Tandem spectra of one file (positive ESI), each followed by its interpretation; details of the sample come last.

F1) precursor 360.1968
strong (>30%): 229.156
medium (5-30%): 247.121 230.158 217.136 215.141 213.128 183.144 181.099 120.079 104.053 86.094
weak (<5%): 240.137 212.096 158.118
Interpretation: The ion is C19H26N3O4+. May be an in-source fragment. RT = 149 s.
Fragment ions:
  120.079 C8H10N+
  158.118 C8H16NO2+
  181.099 C9H13N2O2+
  213.128 C15H17O+
  217.136 C13H17N2O+
  229.156 C11H21N2O3+
  247.121 C17H15N2+

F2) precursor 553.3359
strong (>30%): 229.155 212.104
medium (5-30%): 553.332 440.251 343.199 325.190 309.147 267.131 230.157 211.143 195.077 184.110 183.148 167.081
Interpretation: Likely formula C26H44N6O7 ([M+H]+, ion C26H45N6O7+). RT = 152 s.
Fragment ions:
  167.081 C8H11N2O2+
  183.148 C10H19N2O+
  195.077 C9H11N2O3+
  211.143 C11H19N2O2+
  229.155 C11H21N2O3+
  309.147 C15H21N2O5+
  325.190 C15H25N4O4+
  553.332 C26H45N6O7+ precursor

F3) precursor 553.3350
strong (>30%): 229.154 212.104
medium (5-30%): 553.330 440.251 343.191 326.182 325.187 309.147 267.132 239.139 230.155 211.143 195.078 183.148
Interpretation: Likely formula C26H44N6O7 ([M+H]+, ion C26H45N6O7+). RT = 150 s.
Fragment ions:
  183.148 C10H19N2O+
  195.078 C9H11N2O3+
  212.104 C9H14N3O3+
  229.154 C11H21N2O3+
  239.139 C12H19N2O3+
  309.147 C15H21N2O5+
  325.187 C15H25N4O4+
  326.182 C14H24N5O4+
  553.330 C26H45N6O7+ precursor

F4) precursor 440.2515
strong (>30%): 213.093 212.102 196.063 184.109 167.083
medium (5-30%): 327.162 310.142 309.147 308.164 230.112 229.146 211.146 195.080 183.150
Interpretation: Likely formula C20H33N5O6 ([M+H]+, ion C20H34N5O6+). RT = 125 s.
Candidates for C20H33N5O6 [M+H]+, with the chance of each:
  CCC(C)C(N)C(=O)N1CCCC1C(=O)NC(CC(N)=O)C(=O)N1CCCC1C(=O)O (in silico): 8%
  CC(C)CC(N)C(=O)N1CCCC1C(=O)NC(CC(N)=O)C(=O)N1CCCC1C(=O)O (in silico): 5%
  something else: 87%
Fragment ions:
  167.083 C8H11N2O2+
  183.150 C10H19N2O+
  184.109 C8H14N3O2+
  195.080 C14H11O+
  212.102 C9H14N3O3+
  213.093 C14H13O2+

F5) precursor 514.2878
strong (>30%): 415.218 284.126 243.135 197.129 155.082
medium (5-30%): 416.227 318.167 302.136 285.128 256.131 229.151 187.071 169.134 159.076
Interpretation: Likely formula C23H39N5O8 ([M+H]+, ion C23H40N5O8+). RT = 138 s.
Fragment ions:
  155.082 C7H11N2O2+
  159.076 C6H11N2O3+
  169.134 C9H17N2O+
  187.071 C7H11N2O4+
  197.129 C10H17N2O2+
  243.135 C11H19N2O4+
  284.126 C12H18N3O5+
  302.136 C12H20N3O6+
  415.218 C18H31N4O7+ loss of C5H9NO

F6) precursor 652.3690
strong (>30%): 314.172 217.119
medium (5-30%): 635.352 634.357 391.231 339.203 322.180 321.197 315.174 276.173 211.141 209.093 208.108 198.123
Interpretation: Likely formula C30H49N7O9 ([M+H]+, ion C30H50N7O9+). RT = 129 s.
Candidates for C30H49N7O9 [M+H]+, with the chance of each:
  CC(C)CC(NC(=O)C1CCCN1C(=O)C(N)CCC(N)=O)C(=O)N1CCCC1C(=O)N1CCCC1C(=O)NC(C(=O)O)C(C)O (in silico): 13%
  something else: 87%
Fragment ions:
  198.123 C9H16N3O2+
  208.108 C10H14N3O2+
  209.093 C10H13N2O3+
  211.141 C6H19N4O4+
  321.197 C21H25N2O+
  634.357 C30H48N7O8+ loss of H2O

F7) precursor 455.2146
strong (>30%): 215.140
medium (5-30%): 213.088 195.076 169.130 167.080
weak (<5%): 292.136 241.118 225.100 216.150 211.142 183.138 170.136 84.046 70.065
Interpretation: Likely formula C20H30N4O8 ([M+H]+, ion C20H31N4O8+). RT = 122 s.
Candidates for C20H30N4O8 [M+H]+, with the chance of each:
  CC(C)C(NC(=O)C1CCCN1C(=O)C(CCC(=O)O)NC(=O)C1CCC(=O)N1)C(=O)O (in silico): 22%
  something else: 78%
Fragment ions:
  70.065 C4H8N+
  167.080 C8H11N2O2+
  195.076 C9H11N2O3+
  213.088 C9H13N2O4+
  215.140 C10H19N2O3+
  216.150 C13H18N3+
  241.118 C11H17N2O4+

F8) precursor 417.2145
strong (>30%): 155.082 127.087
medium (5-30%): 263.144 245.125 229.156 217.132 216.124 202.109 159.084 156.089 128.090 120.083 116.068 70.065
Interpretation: Likely formula C21H28N4O5 ([M+H]+, ion C21H29N4O5+). Likely class: Polypeptides. RT = 150 s.
Candidates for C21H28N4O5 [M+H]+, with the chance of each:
  NC(Cc1ccccc1)C(=O)N1CCCC1C(=O)NCC(=O)N1CCCC1C(=O)O: 34%
  NCC(=O)N1CCCC1C(=O)NC(Cc1ccccc1)C(=O)N1CCCC1C(=O)O (in silico): 12%
  something else: 54%
Fragment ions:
  70.065 C4H8N+
  127.087 C6H11N2O+
  155.082 C7H11N2O2+
  202.109 C9H16NO4+
  216.124 C10H18NO4+
  245.125 C9H17N4O4+
  263.144 C19H19O+

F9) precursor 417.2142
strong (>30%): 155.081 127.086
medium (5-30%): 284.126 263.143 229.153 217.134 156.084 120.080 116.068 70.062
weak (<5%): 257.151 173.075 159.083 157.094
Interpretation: Likely formula C21H28N4O5 ([M+H]+, ion C21H29N4O5+). RT = 152 s.
Candidates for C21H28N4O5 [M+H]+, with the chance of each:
  NC(Cc1ccccc1)C(=O)N1CCCC1C(=O)NCC(=O)N1CCCC1C(=O)O: 34%
  NCC(=O)N1CCCC1C(=O)NC(Cc1ccccc1)C(=O)N1CCCC1C(=O)O (in silico): 12%
  something else: 54%
Fragment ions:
  120.080 C8H10N+
  127.086 C6H11N2O+
  155.081 C7H11N2O2+
  217.134 C13H17N2O+
  229.153 C11H21N2O3+
  263.143 C19H19O+

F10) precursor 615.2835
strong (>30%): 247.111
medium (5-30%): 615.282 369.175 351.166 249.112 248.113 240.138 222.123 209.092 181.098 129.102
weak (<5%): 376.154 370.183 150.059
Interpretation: Likely formula C26H42N6O9S ([M+H]+, ion C26H43N6O9S+). Likely class: Polypeptides. RT = 121 s.
Candidates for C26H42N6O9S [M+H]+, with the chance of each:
  CSCCC(NC(=O)C1CCCN1C(=O)C(CCC(=O)O)NC(=O)C(CCCCN)NC(=O)C1CCC(=O)N1)C(=O)O (in silico): 23%
  something else: 77%
Fragment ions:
  129.102 C6H13N2O+
  150.059 C5H12NO2S+
  181.098 C9H13N2O2+
  209.092 C10H13N2O3+
  222.123 C11H16N3O2+
  615.282 C26H43N6O9S+ precursor

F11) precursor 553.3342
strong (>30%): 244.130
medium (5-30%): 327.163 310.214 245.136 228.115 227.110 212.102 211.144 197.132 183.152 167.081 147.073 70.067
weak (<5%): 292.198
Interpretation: Likely formula C26H44N6O7 ([M+H]+, ion C26H45N6O7+). RT = 131 s.
Candidates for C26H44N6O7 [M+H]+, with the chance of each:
  CC(C)CC(N)C(=O)N1CCCC1C(=O)NC(C(=O)N1CCCC1C(=O)NC(CCC(N)=O)C(=O)O)C(C)C: 30%
  CCC(C)C(N)C(=O)N1CCCC1C(=O)NC(C(=O)N1CCCC1C(=O)NC(CCC(N)=O)C(=O)O)C(C)C (in silico): 8%
  something else: 62%
Fragment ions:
  70.067 C4H8N+
  167.081 C8H11N2O2+
  197.132 C15H17+
  211.144 C11H19N2O2+
  212.102 C9H14N3O3+
  228.115 C13H14N3O+
  292.198 C11H26N5O4+

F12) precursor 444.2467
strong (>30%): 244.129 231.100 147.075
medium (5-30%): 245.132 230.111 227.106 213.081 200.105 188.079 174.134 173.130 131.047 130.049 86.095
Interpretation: Likely formula C19H33N5O7 ([M+H]+, ion C19H34N5O7+). RT = 119 s.
Candidates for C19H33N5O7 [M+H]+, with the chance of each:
  CCC(C)C(NC(=O)C(N)CO)C(=O)N1CCCC1C(=O)NC(CCC(N)=O)C(=O)O (in silico): 7%
  CC(C)CC(NC(=O)C(N)CO)C(=O)N1CCCC1C(=O)NC(CCC(N)=O)C(=O)O (in silico): 4%
  something else: 89%
Fragment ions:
  86.095 C5H12N+
  130.049 C5H8NO3+
  173.130 C8H17N2O2+
  188.079 C5H10N5O3+
  213.081 C4H13N4O6+
  227.106 C15H15O2+
  244.129 C10H18N3O4+

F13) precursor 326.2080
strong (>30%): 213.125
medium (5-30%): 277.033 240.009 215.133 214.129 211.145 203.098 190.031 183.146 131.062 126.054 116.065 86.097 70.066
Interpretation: Likely formula C16H27N3O4 ([M+H]+, ion C16H28N3O4+). RT = 100 s.
Candidates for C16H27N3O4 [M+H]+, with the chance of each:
  Ile-Pro-Pro, CCC(C)C(N)C(=O)N1CCCC1C(=O)N1CCCC1C(=O)O: 34%
  Leu-Pro-Pro, CC(C)CC(N)C(=O)N1CCCC1C(=O)N1CCCC1C(=O)O: 29%
  something else: 37%
Fragment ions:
  70.066 C4H8N+
  86.097 C5H12N+
  126.054 C6H8NO2+
  131.062 C8H7N2+
  211.145 C11H19N2O2+

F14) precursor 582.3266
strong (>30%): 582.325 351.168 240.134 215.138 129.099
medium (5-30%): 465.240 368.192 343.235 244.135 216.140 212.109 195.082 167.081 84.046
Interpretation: Likely formula C26H43N7O8 ([M+H]+, ion C26H44N7O8+). Likely class: Polypeptides. RT = 110 s.
Candidates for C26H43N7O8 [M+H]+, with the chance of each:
  CC(C)C(NC(=O)C1CCCN1C(=O)C(CCCCN)NC(=O)C(CCC(N)=O)NC(=O)C1CCC(=O)N1)C(=O)O (in silico): 17%
  something else: 83%
Fragment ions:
  84.046 C4H6NO+
  167.081 C8H11N2O2+
  215.138 C10H19N2O3+
  240.134 C11H18N3O3+
  351.168 C16H23N4O5+
  465.240 C21H33N6O6+
  582.325 C26H44N7O8+ precursor

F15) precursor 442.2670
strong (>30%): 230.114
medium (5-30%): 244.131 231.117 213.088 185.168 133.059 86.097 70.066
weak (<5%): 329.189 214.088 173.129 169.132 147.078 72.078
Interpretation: Likely formula C20H35N5O6 ([M+H]+, ion C20H36N5O6+). RT = 110 s.
Candidates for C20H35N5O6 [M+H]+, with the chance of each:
  CCC(C)C(N)C(=O)NC(C(=O)N1CCCC1C(=O)NC(CC(N)=O)C(=O)O)C(C)C (in silico): 8%
  CC(C)CC(N)C(=O)NC(C(=O)N1CCCC1C(=O)NC(CC(N)=O)C(=O)O)C(C)C (in silico): 4%
  something else: 88%
Fragment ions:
  70.066 C4H8N+
  86.097 C5H12N+
  173.129 C8H17N2O2+
  213.088 C9H13N2O4+
  230.114 C9H16N3O4+
  244.131 C10H18N3O4+
  329.189 C19H25N2O3+

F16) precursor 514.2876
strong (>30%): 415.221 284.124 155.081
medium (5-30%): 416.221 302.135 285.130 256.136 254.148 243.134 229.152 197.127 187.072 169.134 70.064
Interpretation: Likely formula C23H39N5O8 ([M+H]+, ion C23H40N5O8+). RT = 139 s.
Fragment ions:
  70.064 C4H8N+
  155.081 C7H11N2O2+
  169.134 C9H17N2O+
  187.072 C7H11N2O4+
  243.134 C11H19N2O4+
  256.136 C16H18NO2+
  284.124 C12H18N3O5+
  302.135 C12H20N3O6+
  415.221 C18H31N4O7+ loss of C5H9NO

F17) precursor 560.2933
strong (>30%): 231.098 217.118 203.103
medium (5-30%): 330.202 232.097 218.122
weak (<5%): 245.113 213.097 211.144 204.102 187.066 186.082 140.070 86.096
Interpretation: Likely formula C24H41N5O10 ([M+H]+, ion C24H42N5O10+). RT = 131 s.
Candidates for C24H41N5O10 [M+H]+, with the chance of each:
  CCC(C)C(NC(=O)C(CCC(=O)O)NC(=O)C(N)C(C)O)C(=O)N1CCCC1C(=O)NC(C(=O)O)C(C)O (in silico): 12%
  CC(C)CC(NC(=O)C(CCC(=O)O)NC(=O)C(N)C(C)O)C(=O)N1CCCC1C(=O)NC(C(=O)O)C(C)O (in silico): 7%
  something else: 81%
Fragment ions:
  203.103 C8H15N2O4+
  217.118 C9H17N2O4+
  231.098 C9H15N2O5+
  232.097 C13H14NO3+

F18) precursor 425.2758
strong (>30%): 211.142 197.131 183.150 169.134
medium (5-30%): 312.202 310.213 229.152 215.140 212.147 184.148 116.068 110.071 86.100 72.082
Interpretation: Likely formula C21H36N4O5 ([M+H]+, ion C21H37N4O5+). RT = 150 s.
Candidates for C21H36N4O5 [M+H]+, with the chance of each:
  CC(C)CC(N)C(=O)N1CCCC1C(=O)NC(C(=O)N1CCCC1C(=O)O)C(C)C (in silico): 14%
  CCC(C)C(N)C(=O)N1CCCC1C(=O)NC(C(=O)N1CCCC1C(=O)O)C(C)C (in silico): 4%
  something else: 82%
Fragment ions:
  72.082 C4H10N+
  110.071 C5H8N3+
  169.134 C9H17N2O+
  183.150 C10H19N2O+
  215.140 C10H19N2O3+
  229.152 C11H21N2O3+
  310.213 C16H28N3O3+

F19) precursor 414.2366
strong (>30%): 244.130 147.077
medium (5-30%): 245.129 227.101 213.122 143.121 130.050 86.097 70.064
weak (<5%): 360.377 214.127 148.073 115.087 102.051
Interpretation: Likely formula C18H31N5O6 ([M+H]+, ion C18H32N5O6+). RT = 116 s.
Candidates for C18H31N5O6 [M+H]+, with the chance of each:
  CCC(C)C(NC(=O)CN)C(=O)N1CCCC1C(=O)NC(CCC(N)=O)C(=O)O (in silico): 11%
  CC(C)CC(NC(=O)CN)C(=O)N1CCCC1C(=O)NC(CCC(N)=O)C(=O)O (in silico): 5%
  something else: 84%
Fragment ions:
  70.064 C4H8N+
  86.097 C5H12N+
  115.087 C5H11N2O+
  130.050 C5H8NO3+
  147.077 C5H11N2O3+
  213.122 C10H17N2O3+
  227.101 C10H15N2O4+

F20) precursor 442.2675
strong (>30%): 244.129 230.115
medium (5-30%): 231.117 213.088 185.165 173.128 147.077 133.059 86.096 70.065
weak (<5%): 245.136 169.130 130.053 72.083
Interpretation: Likely formula C20H35N5O6 ([M+H]+, ion C20H36N5O6+). RT = 112 s.
Candidates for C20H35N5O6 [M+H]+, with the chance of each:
  CCC(C)C(N)C(=O)NC(C(=O)N1CCCC1C(=O)NC(CC(N)=O)C(=O)O)C(C)C (in silico): 9%
  CC(C)CC(N)C(=O)NC(C(=O)N1CCCC1C(=O)NC(CC(N)=O)C(=O)O)C(C)C (in silico): 6%
  something else: 85%
Fragment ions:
  70.065 C4H8N+
  72.083 C4H10N+
  86.096 C5H12N+
  147.077 C5H11N2O3+
  173.128 C8H17N2O2+
  185.165 C10H21N2O+
  213.088 C9H13N2O4+
  244.129 C10H18N3O4+
  245.136 C12H21O5+

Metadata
Organism: Pseudomonas aeruginosa
Instrument: microTOF LC
Extract: ethyl acetate/methanol
Strain: PA14
Genotype: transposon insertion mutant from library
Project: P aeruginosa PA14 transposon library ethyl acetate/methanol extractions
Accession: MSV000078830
